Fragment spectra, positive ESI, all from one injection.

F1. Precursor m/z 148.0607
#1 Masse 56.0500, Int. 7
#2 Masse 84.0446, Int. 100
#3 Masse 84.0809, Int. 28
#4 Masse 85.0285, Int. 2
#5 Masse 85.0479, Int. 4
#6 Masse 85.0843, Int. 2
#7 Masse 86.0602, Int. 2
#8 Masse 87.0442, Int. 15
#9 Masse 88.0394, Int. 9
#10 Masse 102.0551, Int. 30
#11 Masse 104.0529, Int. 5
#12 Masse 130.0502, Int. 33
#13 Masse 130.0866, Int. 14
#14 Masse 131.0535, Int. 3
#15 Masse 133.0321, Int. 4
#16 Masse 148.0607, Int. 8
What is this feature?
Fragments: 130.0502 C5H8NO3+, 102.0551 C4H8NO2+, 88.0394 C3H6NO2+, 87.0442 C4H7O2+, 84.0446 C4H6NO+, 56.0500 C3H6N+. Composition C5H10NO4+; not identified further. Possibly formed in the source. Confidence 1.00. It comes off at 28 s.

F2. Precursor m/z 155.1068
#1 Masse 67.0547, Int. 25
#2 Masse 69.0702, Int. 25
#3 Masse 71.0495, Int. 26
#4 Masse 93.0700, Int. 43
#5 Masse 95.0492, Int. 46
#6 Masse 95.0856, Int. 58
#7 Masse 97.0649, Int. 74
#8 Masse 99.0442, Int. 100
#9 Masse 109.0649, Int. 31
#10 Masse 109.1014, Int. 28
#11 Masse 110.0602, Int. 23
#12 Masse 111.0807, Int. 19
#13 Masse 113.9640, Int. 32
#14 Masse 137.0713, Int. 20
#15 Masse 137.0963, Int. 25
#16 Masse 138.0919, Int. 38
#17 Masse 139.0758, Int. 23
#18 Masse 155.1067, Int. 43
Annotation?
Composition C9H15O2+; not identified further. Possibly formed in the source. Confidence 1.00. It comes off at 106 s.

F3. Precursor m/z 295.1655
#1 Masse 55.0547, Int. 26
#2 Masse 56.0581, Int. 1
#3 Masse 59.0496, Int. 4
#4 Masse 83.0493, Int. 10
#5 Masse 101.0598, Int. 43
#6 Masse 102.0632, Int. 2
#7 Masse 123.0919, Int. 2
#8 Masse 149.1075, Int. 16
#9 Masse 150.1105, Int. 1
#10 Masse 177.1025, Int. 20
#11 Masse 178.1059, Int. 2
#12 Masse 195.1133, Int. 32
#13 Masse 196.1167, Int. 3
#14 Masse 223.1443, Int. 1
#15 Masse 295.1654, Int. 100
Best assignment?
Fragment formulas: 195.1133 C10H15N2O2+, 101.0598 C5H9O2+, 55.0547 C4H7+. Composition C15H23N2O4+; not identified further. Confidence 0.95. It comes off at 56 s.

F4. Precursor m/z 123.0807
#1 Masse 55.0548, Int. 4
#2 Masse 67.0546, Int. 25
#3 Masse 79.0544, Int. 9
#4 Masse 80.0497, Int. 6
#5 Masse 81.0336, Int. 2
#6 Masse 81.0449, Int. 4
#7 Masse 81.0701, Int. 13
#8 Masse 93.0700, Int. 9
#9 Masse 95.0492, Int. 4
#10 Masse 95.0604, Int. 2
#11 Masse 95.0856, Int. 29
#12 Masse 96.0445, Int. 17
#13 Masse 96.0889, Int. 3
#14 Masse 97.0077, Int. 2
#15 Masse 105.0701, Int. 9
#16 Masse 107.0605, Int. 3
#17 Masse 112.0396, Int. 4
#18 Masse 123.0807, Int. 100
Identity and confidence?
Composition C8H11O+; not identified further. Confidence 0.99. It comes off at 86 s.

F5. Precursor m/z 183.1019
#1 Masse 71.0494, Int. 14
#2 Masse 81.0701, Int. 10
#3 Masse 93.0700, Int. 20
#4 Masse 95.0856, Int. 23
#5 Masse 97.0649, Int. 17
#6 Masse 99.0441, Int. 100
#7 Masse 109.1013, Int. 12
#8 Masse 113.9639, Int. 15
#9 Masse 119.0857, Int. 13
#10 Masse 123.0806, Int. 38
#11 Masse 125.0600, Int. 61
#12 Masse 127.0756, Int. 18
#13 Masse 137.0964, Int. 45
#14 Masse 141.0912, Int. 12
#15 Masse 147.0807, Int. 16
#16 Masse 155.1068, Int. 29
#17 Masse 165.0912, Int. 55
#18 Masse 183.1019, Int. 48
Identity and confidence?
Composition C10H15O3+; not identified further. Confidence 1.00. It comes off at 104 s.

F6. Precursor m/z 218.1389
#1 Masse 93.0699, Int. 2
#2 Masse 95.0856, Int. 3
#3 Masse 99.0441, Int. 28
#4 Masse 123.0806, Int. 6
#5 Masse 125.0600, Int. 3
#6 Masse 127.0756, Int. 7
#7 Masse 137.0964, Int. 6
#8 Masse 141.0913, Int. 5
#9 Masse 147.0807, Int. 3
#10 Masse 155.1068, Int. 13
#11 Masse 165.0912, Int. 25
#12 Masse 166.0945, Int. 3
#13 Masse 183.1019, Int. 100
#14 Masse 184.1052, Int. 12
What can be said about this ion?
Main product ions: 183.1019 C10H15O3+, 165.0912 C10H13O2+, 99.0441 C5H7O2+. Ion C10H20NO4+, likely [M+NH4]+ of C10H16O4; structure open. Confidence 0.99. It comes off at 101 s.
Possible structures for C10H16O4 [M+NH4]+ (probability): 18% 6,9-dioxo-decanoic acid, CC(=O)CCC(=O)CCCCC(=O)O | 82% not listed

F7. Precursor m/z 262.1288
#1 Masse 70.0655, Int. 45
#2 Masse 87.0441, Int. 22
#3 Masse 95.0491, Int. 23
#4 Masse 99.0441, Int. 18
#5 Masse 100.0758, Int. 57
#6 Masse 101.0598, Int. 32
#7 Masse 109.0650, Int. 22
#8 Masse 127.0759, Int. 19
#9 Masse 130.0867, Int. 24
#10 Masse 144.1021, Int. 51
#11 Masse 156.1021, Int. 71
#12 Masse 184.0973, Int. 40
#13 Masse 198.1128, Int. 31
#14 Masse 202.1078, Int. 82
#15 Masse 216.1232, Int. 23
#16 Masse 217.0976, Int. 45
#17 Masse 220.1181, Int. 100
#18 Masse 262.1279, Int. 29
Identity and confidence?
Fragment formulas: 220.1181 C9H18NO5+, 202.1078 C9H16NO4+, 156.1021 C8H14NO2+. Ion C11H20NO6+, likely [M+H]+ of C11H19NO6; structure open. Likely class: Carboxylic acids and derivatives. Confidence 0.91. It comes off at 95 s.

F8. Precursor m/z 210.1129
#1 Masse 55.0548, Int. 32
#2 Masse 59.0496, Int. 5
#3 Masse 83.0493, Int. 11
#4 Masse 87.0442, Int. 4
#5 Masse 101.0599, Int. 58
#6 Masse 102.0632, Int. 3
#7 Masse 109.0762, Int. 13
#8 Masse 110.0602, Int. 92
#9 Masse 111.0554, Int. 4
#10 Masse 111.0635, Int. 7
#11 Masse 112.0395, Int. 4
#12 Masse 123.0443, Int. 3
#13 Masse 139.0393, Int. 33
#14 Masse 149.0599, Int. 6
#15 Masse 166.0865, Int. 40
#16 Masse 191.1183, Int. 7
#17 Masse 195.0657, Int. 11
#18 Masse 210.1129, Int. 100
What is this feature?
Fragment formulas: 166.0865 C9H12NO2+, 139.0393 C7H7O3+, 110.0602 C6H8NO+, 101.0599 C5H9O2+. Composition C11H16NO3+; not identified further. Confidence 0.99. It comes off at 30 s.
Possible structures for C11H15NO3 [M+H]+ (probability): 6% 5-(4-methyl-2-oxo-1-pyridinyl)pentanoic acid, Cc1ccn(CCCCC(=O)O)c(=O)c1 | 4% 5-(3-methyl-2-oxo-1-pyridinyl)pentanoic acid, Cc1cccn(CCCCC(=O)O)c1=O | 90% not listed

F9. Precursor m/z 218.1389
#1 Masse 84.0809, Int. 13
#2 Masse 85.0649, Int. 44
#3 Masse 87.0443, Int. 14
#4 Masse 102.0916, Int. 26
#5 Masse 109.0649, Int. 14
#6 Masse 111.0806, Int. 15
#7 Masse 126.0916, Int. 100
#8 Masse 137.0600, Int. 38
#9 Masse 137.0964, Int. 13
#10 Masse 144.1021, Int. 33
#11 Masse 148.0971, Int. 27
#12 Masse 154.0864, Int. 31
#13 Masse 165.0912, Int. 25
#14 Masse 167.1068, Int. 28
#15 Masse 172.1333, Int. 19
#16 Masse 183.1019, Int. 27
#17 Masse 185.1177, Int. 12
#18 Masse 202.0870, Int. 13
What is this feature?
Fragments: 137.0600 C8H9O2+, 126.0916 C7H12NO+, 85.0649 C5H9O+. Composition C10H20NO4+; not identified further. Confidence 0.99. It comes off at 91 s.

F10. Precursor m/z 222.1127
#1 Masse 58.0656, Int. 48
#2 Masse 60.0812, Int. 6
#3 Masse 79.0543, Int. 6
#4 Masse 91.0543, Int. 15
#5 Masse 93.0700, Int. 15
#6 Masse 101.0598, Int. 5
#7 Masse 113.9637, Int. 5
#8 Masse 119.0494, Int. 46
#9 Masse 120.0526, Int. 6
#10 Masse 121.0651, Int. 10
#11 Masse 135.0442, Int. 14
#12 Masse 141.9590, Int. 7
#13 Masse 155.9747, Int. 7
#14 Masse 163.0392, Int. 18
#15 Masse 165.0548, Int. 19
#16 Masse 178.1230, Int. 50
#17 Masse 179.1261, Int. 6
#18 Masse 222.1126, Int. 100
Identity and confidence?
Main product ions: 178.1230 C11H16NO+, 165.0548 C9H9O3+, 163.0392 C9H7O3+, 119.0494 C8H7O+, 93.0700 C7H9+, 58.0656 C3H8N+. Composition C12H16NO3+; not identified further. Confidence 1.00. It comes off at 90 s.

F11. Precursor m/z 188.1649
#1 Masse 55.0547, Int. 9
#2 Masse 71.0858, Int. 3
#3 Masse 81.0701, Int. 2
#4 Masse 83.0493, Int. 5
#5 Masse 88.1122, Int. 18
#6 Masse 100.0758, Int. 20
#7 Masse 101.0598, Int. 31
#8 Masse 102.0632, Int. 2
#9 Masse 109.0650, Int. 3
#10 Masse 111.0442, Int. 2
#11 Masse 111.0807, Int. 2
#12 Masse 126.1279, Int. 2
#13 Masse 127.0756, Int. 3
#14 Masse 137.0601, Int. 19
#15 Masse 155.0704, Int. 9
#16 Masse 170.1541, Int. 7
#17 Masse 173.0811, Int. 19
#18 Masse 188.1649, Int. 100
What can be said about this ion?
Ion C10H22NO2+, likely [M+H]+ of C10H21NO2; structure open. Confidence 0.99. It comes off at 95 s.
Possible structures for C10H21NO2 [M+H]+ (probability): 6% 5-(3-methylbutylamino)pentanoic acid, CC(C)CCNCCCCC(=O)O | 4% 5-(pentylamino)pentanoic acid, CCCCCNCCCCC(=O)O | 90% not listed

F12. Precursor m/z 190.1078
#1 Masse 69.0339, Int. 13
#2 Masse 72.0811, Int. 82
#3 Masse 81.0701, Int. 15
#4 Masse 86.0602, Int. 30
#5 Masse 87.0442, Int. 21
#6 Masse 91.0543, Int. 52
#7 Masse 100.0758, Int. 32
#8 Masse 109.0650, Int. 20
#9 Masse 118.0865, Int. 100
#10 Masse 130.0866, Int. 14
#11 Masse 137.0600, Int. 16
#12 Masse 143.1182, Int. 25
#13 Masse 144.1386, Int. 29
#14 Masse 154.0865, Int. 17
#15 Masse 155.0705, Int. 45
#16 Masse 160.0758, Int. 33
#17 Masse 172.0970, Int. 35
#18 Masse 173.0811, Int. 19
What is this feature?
Composition C8H16NO4+; not identified further. Confidence 1.00. It comes off at 31 s.

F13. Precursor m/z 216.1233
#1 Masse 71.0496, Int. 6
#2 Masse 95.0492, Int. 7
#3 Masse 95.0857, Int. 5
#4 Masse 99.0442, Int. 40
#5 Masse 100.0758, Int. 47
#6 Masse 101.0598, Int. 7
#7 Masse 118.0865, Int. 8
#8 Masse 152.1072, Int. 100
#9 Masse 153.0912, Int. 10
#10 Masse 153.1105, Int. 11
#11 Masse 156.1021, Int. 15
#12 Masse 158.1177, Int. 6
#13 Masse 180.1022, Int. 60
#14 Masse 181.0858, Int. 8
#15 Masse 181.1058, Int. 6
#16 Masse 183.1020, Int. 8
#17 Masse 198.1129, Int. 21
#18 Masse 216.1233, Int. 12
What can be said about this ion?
Main product ions: 180.1022 C10H14NO2+, 152.1072 C9H14NO+, 100.0758 C5H10NO+, 99.0442 C5H7O2+. Composition C10H18NO4+; not identified further. Confidence 1.00. It comes off at 69 s.

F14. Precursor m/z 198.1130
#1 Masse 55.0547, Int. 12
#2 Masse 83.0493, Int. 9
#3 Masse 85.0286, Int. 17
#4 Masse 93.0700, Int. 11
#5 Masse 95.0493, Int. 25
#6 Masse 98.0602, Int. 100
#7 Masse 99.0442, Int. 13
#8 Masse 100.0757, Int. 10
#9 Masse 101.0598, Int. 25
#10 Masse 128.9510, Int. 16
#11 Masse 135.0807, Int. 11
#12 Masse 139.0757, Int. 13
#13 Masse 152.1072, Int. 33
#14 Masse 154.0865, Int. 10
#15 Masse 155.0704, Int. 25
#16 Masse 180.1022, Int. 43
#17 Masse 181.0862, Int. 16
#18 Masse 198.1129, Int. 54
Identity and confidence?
Composition C10H16NO3+; not identified further. Confidence 0.97. It comes off at 93 s.

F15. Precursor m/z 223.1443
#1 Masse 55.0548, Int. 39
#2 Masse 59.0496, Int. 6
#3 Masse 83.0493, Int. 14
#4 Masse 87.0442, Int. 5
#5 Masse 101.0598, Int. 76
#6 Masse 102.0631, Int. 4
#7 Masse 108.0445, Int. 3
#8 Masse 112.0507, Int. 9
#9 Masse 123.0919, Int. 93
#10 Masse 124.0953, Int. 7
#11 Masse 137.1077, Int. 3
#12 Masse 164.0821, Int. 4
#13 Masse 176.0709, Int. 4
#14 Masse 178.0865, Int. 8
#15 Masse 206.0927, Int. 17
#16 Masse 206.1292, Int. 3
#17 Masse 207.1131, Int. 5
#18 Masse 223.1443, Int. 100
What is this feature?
Peaks explained: 123.0919 C7H11N2+, 101.0598 C5H9O2+, 55.0548 C4H7+. Composition C12H19N2O2+; not identified further. Confidence 0.96. It comes off at 28 s.

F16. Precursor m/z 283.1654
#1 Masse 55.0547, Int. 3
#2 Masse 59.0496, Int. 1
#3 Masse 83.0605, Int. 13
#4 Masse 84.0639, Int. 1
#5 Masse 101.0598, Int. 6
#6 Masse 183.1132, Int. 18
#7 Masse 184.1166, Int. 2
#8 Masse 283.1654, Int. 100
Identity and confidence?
Best ion formula, uncertain: C14H23N2O4+. Confidence 0.62. It comes off at 74 s.
Possible structures for C14H23N2O4 [M]+ (probability): 16% Cc1n(CCCCC(=O)O)cc[n+]1CCCCC(=O)O (in silico) | 84% not listed

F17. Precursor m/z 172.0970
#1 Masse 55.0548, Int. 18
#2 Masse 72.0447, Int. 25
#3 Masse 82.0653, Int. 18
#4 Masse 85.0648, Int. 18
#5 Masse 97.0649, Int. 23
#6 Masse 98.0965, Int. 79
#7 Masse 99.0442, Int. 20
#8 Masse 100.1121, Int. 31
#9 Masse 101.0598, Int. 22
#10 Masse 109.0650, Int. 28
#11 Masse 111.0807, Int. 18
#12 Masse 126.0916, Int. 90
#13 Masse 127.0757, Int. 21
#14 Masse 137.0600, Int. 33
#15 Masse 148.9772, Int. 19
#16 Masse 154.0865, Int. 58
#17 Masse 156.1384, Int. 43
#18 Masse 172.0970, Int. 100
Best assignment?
Ion C8H14NO3+, likely [M+H]+ of C8H13NO3; structure open. Confidence 0.77. It comes off at 52 s.

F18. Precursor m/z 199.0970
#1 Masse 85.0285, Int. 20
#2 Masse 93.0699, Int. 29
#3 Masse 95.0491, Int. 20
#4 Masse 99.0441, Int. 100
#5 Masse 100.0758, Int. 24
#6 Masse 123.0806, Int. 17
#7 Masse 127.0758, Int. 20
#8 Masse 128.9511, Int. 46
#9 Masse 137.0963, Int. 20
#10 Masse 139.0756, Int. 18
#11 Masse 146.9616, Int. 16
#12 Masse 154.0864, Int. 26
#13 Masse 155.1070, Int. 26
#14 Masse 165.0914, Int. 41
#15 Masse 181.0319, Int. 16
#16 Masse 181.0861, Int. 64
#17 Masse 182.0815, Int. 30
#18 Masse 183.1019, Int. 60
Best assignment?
Main product ions: 181.0861 C10H13O3+, 155.1070 C9H15O2+, 99.0441 C5H7O2+, 93.0699 C7H9+. Best ion formula, uncertain: C10H15O4+. Confidence 0.81. It comes off at 99 s.

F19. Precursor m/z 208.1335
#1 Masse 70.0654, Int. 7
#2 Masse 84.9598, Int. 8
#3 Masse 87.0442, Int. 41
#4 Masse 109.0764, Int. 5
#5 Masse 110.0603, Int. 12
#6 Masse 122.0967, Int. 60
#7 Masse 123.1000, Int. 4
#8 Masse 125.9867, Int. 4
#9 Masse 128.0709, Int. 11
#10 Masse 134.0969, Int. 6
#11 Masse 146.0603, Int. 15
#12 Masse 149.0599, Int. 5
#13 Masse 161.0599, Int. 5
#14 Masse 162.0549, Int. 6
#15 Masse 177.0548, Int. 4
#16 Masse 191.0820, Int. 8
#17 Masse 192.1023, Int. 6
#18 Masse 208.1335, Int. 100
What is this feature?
Composition C12H18NO2+; not identified further. Confidence 0.98. It comes off at 54 s.
Possible structures for C12H18NO2 [M]+ (probability): 21% 4-(2,4,6-trimethylpyridin-1-ium-1-yl)butanoic acid, Cc1cc(C)[n+](CCCC(=O)O)c(C)c1 | 79% not listed

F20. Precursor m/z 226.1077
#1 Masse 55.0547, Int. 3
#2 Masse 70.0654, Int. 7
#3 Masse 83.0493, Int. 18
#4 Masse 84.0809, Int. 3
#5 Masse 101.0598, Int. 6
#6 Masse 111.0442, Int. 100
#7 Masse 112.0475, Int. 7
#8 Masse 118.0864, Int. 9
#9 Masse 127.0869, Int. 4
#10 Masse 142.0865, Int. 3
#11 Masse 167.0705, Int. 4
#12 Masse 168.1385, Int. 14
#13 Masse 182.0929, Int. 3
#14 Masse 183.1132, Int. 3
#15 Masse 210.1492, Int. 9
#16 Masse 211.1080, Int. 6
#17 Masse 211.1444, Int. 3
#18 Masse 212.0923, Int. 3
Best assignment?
Fragments: 118.0864 C5H12NO2+, 111.0442 C6H7O2+, 83.0493 C5H7O+, 70.0654 C4H8N+. Composition C11H16NO4+; not identified further. Confidence 1.00. It comes off at 26 s.

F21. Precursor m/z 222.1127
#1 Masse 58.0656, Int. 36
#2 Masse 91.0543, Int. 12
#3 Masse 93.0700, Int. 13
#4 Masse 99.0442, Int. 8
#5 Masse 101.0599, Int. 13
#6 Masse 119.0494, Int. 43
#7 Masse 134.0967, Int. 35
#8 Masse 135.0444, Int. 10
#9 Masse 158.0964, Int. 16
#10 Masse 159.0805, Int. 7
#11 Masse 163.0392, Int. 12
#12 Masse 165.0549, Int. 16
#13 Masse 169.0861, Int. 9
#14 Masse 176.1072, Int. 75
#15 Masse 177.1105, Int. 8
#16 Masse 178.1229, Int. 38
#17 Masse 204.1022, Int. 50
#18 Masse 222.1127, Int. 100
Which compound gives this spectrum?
Composition C12H16NO3+; not identified further. Confidence 0.99. It comes off at 78 s.

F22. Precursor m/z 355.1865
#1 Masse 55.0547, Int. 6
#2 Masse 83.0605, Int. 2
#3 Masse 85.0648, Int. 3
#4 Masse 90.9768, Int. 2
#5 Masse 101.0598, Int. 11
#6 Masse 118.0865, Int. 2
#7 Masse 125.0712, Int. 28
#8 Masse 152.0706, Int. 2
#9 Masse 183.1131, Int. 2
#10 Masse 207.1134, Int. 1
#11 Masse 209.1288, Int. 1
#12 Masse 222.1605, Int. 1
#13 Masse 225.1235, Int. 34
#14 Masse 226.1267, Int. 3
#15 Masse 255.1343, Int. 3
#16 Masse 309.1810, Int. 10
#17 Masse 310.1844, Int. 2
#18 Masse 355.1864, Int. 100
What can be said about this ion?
Peaks explained: 225.1235 C11H17N2O3+, 125.0712 C6H9N2O+, 101.0598 C5H9O2+. Best ion formula, uncertain: C17H27N2O6+. Confidence 0.83. It comes off at 60 s.
Possible structures for C17H26N2O6 [M+H]+ (probability): 7% CC(C)(CO)C(O)C(=O)NCCC(=O)NCCc1ccc(O)c(O)c1 | 3% CC(C)CC1C(=O)N2CCCC2C2(O)OC(C(=O)O)(C(C)C)C(=O)N12 | 90% not listed

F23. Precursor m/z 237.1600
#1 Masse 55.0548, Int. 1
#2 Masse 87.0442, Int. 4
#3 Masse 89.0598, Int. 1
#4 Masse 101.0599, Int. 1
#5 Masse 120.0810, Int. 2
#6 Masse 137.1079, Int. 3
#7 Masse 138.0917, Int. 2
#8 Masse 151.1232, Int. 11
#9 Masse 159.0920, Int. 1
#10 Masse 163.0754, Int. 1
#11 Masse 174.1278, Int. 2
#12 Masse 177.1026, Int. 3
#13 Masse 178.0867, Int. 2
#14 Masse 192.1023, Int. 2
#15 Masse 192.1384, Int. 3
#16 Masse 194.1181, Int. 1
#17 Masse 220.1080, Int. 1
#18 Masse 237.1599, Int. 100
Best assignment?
Best ion formula, uncertain: C13H21N2O2+. Confidence 0.76. It comes off at 89 s.

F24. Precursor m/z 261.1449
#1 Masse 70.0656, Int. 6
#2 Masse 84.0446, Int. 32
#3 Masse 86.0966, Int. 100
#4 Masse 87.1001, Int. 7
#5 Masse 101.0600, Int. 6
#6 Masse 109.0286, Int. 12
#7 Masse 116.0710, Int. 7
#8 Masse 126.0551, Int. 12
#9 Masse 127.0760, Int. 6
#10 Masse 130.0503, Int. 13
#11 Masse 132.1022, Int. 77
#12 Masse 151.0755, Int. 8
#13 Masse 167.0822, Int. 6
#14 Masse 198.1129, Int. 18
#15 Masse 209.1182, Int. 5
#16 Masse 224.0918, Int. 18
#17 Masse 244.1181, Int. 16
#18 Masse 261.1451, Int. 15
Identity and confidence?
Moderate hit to gamma-Glutamylleucine, CC(C)CC(N=C(O)CCC(N)C(=O)O)C(=O)O; C11H20N2O5 as [M+H]+. The formula is firmer than the structure. It comes off at 64 s.

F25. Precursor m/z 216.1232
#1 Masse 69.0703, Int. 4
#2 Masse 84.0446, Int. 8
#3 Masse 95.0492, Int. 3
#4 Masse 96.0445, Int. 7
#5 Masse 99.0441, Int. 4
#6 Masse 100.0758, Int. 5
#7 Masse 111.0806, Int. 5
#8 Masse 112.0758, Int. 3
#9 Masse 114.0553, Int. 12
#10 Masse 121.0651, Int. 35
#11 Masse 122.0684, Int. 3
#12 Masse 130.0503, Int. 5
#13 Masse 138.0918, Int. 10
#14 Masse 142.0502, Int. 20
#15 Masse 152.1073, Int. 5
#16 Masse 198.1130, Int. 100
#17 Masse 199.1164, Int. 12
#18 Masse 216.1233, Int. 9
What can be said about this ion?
Composition C10H18NO4+; not identified further. Confidence 0.99. It comes off at 57 s.

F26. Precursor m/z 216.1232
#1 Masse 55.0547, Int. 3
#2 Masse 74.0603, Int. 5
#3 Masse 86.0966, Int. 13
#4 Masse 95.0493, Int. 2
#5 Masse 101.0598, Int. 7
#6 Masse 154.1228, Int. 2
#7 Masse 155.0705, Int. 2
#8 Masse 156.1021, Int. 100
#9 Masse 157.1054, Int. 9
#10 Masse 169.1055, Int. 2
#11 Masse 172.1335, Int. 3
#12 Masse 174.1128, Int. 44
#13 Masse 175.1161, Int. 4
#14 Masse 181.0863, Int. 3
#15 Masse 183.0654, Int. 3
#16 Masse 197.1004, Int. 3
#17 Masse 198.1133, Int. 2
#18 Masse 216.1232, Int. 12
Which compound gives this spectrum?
Assigned ions: 174.1128 C8H16NO3+, 156.1021 C8H14NO2+, 86.0966 C5H12N+. Composition C10H18NO4+; not identified further. Confidence 1.00. It comes off at 79 s.

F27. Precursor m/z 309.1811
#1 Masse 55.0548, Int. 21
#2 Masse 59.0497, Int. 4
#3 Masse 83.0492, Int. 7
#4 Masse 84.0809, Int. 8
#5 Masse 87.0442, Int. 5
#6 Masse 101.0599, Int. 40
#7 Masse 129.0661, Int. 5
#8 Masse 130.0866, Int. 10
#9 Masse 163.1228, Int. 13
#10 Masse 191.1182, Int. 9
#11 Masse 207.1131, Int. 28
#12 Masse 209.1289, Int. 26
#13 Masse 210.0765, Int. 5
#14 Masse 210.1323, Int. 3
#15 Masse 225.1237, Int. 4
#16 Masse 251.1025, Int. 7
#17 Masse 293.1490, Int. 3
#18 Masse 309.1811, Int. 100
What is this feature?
Composition C16H25N2O4+; not identified further. Confidence 0.96. It comes off at 97 s.

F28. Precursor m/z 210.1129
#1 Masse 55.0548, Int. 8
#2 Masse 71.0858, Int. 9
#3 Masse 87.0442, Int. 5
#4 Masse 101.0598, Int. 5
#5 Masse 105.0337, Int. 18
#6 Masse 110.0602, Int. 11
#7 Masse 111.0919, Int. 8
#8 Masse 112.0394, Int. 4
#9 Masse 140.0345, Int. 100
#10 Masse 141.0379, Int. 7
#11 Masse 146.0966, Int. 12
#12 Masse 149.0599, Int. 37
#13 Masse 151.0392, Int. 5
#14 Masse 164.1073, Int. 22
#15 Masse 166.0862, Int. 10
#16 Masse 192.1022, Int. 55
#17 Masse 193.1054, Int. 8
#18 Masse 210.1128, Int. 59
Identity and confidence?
Composition C11H16NO3+; not identified further. Confidence 0.99. It comes off at 78 s.

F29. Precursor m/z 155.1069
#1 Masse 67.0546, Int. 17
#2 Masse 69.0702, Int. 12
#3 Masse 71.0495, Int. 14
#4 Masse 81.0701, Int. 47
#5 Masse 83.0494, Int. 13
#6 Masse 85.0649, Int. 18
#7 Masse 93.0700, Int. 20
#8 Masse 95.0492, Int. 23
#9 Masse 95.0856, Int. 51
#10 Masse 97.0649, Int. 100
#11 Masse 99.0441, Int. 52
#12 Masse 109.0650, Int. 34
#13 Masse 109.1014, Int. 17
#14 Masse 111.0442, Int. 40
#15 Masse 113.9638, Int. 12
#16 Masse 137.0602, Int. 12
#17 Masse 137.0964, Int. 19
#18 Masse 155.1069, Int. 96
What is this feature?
Composition C9H15O2+; not identified further. Confidence 1.00. It comes off at 95 s.

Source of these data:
Species: Homo sapiens
Mass spectrometer: Q Exactive
Study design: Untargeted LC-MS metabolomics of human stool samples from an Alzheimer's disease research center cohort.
Sample: material: stool
Study: U19 Stanford ADRC Samples
Keywords: metabolomics, stool samples
Accession: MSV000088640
